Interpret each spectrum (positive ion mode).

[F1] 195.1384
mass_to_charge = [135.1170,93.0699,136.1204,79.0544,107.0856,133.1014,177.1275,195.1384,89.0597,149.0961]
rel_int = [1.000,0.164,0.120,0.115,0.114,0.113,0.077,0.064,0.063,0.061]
label = ["C10H15+","C7H9+","","C6H7+","C8H11+","C10H13+","C12H17O+","precursor","","C10H13O+"]
Identity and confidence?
Ion formula C12H19O2+; adduct and structure open. Confidence 1.00. Retention 155 s.

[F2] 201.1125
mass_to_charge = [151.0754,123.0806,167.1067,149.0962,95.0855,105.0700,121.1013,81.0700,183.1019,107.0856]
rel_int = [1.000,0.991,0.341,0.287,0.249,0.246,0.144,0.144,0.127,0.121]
label = ["C9H11O2+","C8H11O+","","","C7H11+","C8H9+","C9H13+","C6H9+","C10H15O3+","C8H11+"]
What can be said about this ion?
Ion formula C10H17O4+; adduct and structure open. Confidence 1.00. Retention 158 s.

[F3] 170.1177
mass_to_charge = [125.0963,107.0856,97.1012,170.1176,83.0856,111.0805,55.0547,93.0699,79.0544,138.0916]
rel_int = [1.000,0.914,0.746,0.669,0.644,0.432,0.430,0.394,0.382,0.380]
label = ["C8H13O+","C8H11+","C7H13+","precursor","C6H11+","C7H11O+","C4H7+","C7H9+","C6H7+","C8H12NO+"]
What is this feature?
Ion formula C9H16NO2+; adduct and structure open. Confidence 0.97. Retention 151 s.

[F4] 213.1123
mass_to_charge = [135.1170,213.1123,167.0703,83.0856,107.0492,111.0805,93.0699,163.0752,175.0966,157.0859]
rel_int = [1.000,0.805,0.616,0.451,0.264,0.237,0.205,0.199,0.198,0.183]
label = ["C10H15+","precursor","C9H11O3+","C6H11+","C7H7O+","C7H11O+","C7H9+","C10H11O2+","C8H15O4+","C8H13O3+"]
Annotation?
Ion formula C11H17O4+; adduct and structure open. Confidence 0.99. Retention 156 s.

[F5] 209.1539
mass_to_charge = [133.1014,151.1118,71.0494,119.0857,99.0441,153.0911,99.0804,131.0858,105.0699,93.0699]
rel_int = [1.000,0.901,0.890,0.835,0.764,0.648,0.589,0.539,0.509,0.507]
label = ["C10H13+","C10H15O+","C4H7O+","C9H11+","C5H7O2+","C9H13O2+","C6H11O+","C10H11+","C8H9+","C7H9+"]
Best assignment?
Ion formula C13H21O2+; adduct and structure open. Confidence 1.00. Retention 148 s.

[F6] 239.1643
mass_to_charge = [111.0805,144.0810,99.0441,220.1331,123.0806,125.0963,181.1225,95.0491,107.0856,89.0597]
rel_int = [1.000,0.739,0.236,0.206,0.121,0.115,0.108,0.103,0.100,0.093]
label = ["C7H11O+","","C5H7O2+","","C8H11O+","C8H13O+","C11H17O2+","C6H7O+","C8H11+",""]
Which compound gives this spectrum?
Ion C14H23O3+, likely [M+H]+ of C14H22O3; structure open. Confidence 0.94. Retention 154 s.

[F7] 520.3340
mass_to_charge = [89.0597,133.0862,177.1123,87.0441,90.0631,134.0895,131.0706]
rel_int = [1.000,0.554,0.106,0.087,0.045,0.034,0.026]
label = ["C4H9O2+ from *CCOCCO","C6H13O3+ from *CCOCCOCCO","C8H17O4+ from *CCOCCOCCOCCO","C4H7O2+","","","C6H11O3+"]
Which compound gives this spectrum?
undecaethylene glycol, C22H46O12, [M+NH4]+, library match (level 2). SMILES OCCOCCOCCOCCOCCOCCOCCOCCOCCOCCOCCO. Belongs to Organooxygen compounds. Retention 159 s.

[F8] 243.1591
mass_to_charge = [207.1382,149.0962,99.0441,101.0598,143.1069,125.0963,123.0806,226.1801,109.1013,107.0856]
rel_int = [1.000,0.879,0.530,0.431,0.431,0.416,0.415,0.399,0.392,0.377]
label = ["C13H19O2+","C10H13O+","C5H7O2+","C5H9O2+","C8H15O2+","C8H13O+","C8H11O+","","C8H13+","C8H11+"]
What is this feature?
Ion formula C13H23O4+; adduct and structure open. Confidence 1.00. Retention 148 s.

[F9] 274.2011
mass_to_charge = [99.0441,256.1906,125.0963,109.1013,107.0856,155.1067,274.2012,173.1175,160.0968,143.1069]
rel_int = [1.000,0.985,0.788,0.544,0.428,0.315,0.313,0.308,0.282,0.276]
label = ["C5H7O2+","C14H26NO3+","C8H13O+","C8H13+","C8H11+","C9H15O2+","precursor","C9H17O3+","C7H14NO3+","C8H15O2+"]
What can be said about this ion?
Ion formula probably C14H28NO4+. Confidence 0.89. Retention 164 s.

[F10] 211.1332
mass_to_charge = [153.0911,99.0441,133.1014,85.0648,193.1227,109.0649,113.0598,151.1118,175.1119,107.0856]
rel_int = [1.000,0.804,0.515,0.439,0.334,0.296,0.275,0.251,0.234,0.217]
label = ["C9H13O2+","C5H7O2+","C10H13+","C5H9O+","C12H17O2+","C7H9O+","C6H9O2+","C10H15O+","C12H15O+","C8H11+"]
What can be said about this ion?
Ion formula C12H19O3+; adduct and structure open. Confidence 1.00. Retention 159 s.

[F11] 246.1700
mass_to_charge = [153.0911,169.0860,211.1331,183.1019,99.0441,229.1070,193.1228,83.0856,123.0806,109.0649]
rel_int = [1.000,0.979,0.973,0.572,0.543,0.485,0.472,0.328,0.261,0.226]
label = ["C9H13O2+","C9H13O3+","C12H19O3+","C10H15O3+","C5H7O2+","","C12H17O2+","C6H11+","C8H11O+","C7H9O+"]
What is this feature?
Ion C12H24NO4+, likely [M+NH4]+ of C12H20O4; structure open. Confidence 0.98. Retention 151 s.

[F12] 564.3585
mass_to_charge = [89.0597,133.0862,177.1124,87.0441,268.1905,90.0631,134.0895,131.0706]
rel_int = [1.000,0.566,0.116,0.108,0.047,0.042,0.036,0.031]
label = ["C4H9O2+","C6H13O3+","C8H17O4+","C4H7O2+","","","","C6H11O3+"]
What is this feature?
C24H50O13, [M+NH4]+: dodecaethylene glycol or an isomer (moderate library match). OCCOCCOCCOCCOCCOCCOCCOCCOCCOCCOCCOCCO. (Organic oxygen compounds > Organooxygen compounds). Retention 163 s.

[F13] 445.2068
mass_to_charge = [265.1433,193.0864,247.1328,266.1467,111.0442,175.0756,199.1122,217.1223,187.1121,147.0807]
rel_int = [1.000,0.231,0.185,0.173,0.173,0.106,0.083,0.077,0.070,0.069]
label = ["C15H21O4+","C11H13O3+","C15H19O3+","","C6H7O2+","C11H11O2+","C14H15O+","C14H17O2+","C13H15O+","C10H11O+"]
What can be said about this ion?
Level 2: C21H32O10 | [M+H]+ | CC(C=CC1(O)C2(C)COC1(C)CC(OC1OC(CO)C(O)C(O)C1O)C2)=CC(=O)O Regioisomers cannot be ruled out by MS2. Class: Lipids and lipid-like molecules > Prenol lipids. Retention 149 s.

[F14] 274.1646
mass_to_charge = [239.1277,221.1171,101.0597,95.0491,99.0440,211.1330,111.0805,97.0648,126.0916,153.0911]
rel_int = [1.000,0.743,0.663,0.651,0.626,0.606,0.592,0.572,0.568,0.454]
label = ["C13H19O4+","C13H17O3+","C5H9O2+","C6H7O+","C5H7O2+","C12H19O3+","C7H11O+","C6H9O+","","C9H13O2+"]
Identity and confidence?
Ion formula C13H24NO5+; adduct and structure open. Confidence 0.97. Retention 154 s.

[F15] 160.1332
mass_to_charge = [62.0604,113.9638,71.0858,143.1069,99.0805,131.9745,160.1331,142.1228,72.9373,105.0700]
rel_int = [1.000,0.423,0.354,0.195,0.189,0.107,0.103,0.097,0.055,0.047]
label = ["C2H8NO+","","C5H11+","C8H15O2+","C6H11O+","","precursor","C8H16NO+","",""]
Annotation?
Ion formula C8H18NO2+; adduct and structure open. Class: Organonitrogen compounds. Confidence 1.00. Retention 147 s.

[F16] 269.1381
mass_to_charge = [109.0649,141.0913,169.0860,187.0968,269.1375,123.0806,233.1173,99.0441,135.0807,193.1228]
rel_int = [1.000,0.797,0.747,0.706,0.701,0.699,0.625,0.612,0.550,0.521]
label = ["C7H9O+","C8H13O2+","C9H13O3+","C9H15O4+","precursor","C8H11O+","C14H17O3+","C5H7O2+","C9H11O+","C12H17O2+"]
Identity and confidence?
Ion formula C14H21O5+; adduct and structure open. Confidence 0.99. Retention 154 s.

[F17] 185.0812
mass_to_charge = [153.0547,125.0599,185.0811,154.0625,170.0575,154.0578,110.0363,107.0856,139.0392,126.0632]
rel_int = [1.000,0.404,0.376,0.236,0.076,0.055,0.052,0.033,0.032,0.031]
label = ["C8H9O3+","C7H9O2+","precursor","C8H10O3+•","","","","","",""]
What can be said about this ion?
Ion formula C9H13O4+; adduct and structure open. Confidence 1.00. Retention 160 s.

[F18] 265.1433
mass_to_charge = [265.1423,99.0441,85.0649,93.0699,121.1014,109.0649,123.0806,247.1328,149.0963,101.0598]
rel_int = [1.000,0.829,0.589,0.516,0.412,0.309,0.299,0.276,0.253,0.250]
label = ["precursor","C5H7O2+","C5H9O+","C7H9+","C9H13+","C7H9O+","C8H11O+","C15H19O3+","C10H13O+","C5H9O2+"]
Annotation?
Ion formula C15H21O4+; adduct and structure open. Confidence 1.00. Retention 165 s.

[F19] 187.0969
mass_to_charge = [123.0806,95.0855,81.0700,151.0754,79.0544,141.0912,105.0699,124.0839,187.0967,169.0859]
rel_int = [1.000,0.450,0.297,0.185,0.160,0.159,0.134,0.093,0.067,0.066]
label = ["C8H11O+","C7H11+","C6H9+","C9H11O2+","C6H7+","C8H13O2+","C8H9+","","precursor","C9H13O3+"]
What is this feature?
Ion formula C9H15O4+; adduct and structure open. Confidence 1.00. Retention 145 s.

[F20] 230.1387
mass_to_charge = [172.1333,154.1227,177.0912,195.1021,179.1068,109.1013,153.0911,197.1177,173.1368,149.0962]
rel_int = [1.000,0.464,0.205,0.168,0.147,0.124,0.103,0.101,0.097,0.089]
label = ["C9H18NO2+","C9H16NO+","C11H13O2+","C11H15O3+","","C8H13+","C9H13O2+","","","C10H13O+"]
Which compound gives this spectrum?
Ion formula C11H20NO4+; adduct and structure open. Confidence 1.00. Retention 145 s.

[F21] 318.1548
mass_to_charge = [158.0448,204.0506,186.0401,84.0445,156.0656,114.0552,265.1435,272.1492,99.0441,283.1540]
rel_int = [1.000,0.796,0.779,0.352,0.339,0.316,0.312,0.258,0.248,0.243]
label = ["C6H8NO4+","C7H10NO6+","C7H8NO5+","C4H6NO+","C7H10NO3+","C5H8NO2+","","C13H22NO5+","C5H7O2+",""]
Best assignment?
Ion formula C14H24NO7+; adduct and structure open. Confidence 0.97. Retention 144 s.

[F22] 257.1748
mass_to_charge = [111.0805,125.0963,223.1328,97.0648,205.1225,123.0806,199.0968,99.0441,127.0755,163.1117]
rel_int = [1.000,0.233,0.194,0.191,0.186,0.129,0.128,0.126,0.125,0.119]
label = ["C7H11O+","C8H13O+","C13H19O3+","C6H9O+","C13H17O2+","C8H11O+","C10H15O4+","C5H7O2+","C7H11O2+","C11H15O+"]
Annotation?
Ion formula C14H25O4+; adduct and structure open. Confidence 0.98. Retention 150 s.

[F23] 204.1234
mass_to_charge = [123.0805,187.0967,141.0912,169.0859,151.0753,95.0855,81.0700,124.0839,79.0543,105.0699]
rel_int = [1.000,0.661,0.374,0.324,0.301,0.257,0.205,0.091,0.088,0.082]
label = ["C8H11O+","C9H15O4+","C8H13O2+","C9H13O3+","C9H11O2+","C7H11+","C6H9+","","C6H7+","C8H9+"]
Identity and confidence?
Ion C9H18NO4+, likely [M+NH4]+ of C9H14O4; structure open. Confidence 0.98. Retention 145 s.

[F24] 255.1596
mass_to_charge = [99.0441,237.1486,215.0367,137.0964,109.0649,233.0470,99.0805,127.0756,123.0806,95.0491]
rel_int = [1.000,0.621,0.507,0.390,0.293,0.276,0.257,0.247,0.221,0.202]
label = ["C5H7O2+","C14H21O3+","","C9H13O+","C7H9O+","","C6H11O+","C7H11O2+","C8H11O+","C6H7O+"]
What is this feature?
Ion formula C14H23O4+; adduct and structure open. Confidence 0.93. Retention 163 s.
Ranked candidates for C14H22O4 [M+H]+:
- 0.08 tetradecane-2,5,8,11-tetrone, CCCC(=O)CCC(=O)CCC(=O)CCC(C)=O
- 0.07 tetradecane-2,5,10,13-tetrone, CC(=O)CCC(=O)CCCCC(=O)CCC(C)=O
- 0.85 other

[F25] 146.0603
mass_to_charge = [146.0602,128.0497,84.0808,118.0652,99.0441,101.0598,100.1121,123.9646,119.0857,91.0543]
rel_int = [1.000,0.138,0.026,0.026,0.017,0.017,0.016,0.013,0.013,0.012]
label = ["precursor","C9H6N+","","C8H8N+","","","","","","C7H7+"]
Which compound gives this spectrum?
Ion formula C9H8NO+; adduct and structure open. Confidence 0.98. Retention 148 s.

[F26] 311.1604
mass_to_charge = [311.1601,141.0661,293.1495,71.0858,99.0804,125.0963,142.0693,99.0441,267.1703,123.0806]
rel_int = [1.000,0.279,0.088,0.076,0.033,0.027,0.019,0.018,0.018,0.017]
label = ["precursor","C6H9N2O2+","C15H21N2O4+","C5H11+","C6H11O+","C8H13O+","","C5H7O2+","C14H23N2O3+","C8H11O+"]
What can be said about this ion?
Formula C15H22N2O5 ([M+H]+), rings plus double bonds: 6. No structure assigned. Retention 157 s.

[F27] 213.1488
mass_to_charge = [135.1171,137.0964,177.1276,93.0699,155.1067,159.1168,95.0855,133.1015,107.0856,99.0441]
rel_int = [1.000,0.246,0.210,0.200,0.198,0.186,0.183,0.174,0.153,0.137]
label = ["C10H15+","C9H13O+","C12H17O+","C7H9+","C9H15O2+","C12H15+","C7H11+","C10H13+","C8H11+","C5H7O2+"]
What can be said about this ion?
Ion formula C12H21O3+; adduct and structure open. Confidence 1.00. Retention 154 s.

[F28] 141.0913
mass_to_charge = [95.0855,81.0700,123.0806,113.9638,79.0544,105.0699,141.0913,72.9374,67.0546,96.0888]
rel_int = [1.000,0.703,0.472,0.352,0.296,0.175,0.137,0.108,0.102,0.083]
label = ["C7H11+","C6H9+","C8H11O+","","C6H7+","C8H9+","precursor","","C5H7+",""]
What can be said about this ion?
Ion formula C8H13O2+; adduct and structure open. Confidence 1.00. Retention 146 s.

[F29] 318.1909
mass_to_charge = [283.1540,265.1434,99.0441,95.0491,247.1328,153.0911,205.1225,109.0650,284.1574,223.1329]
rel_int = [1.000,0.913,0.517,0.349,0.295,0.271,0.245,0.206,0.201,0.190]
label = ["C15H23O5+","C15H21O4+","C5H7O2+","C6H7O+","C15H19O3+","C9H13O2+","C13H17O2+","C7H9O+","","C13H19O3+"]
Which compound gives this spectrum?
Ion C15H28NO6+, likely [M+NH4]+ of C15H24O6; structure open. Confidence 0.96. Retention 151 s.

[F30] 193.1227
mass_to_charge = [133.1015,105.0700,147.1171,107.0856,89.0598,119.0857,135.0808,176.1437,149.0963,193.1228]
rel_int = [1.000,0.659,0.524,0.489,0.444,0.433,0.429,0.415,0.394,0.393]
label = ["C10H13+","C8H9+","C11H15+","C8H11+","","C9H11+","C9H11O+","","C10H13O+","precursor"]
Which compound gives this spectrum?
Precursor ion composition C12H17O2+; no structure assigned. Retention 163 s.

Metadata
Organism: Homo sapiens
Acquired on: Q Exactive
Study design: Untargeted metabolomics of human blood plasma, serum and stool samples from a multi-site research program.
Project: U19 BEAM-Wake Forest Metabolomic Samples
Tags: Serum, Plasma, Fecal
MassIVE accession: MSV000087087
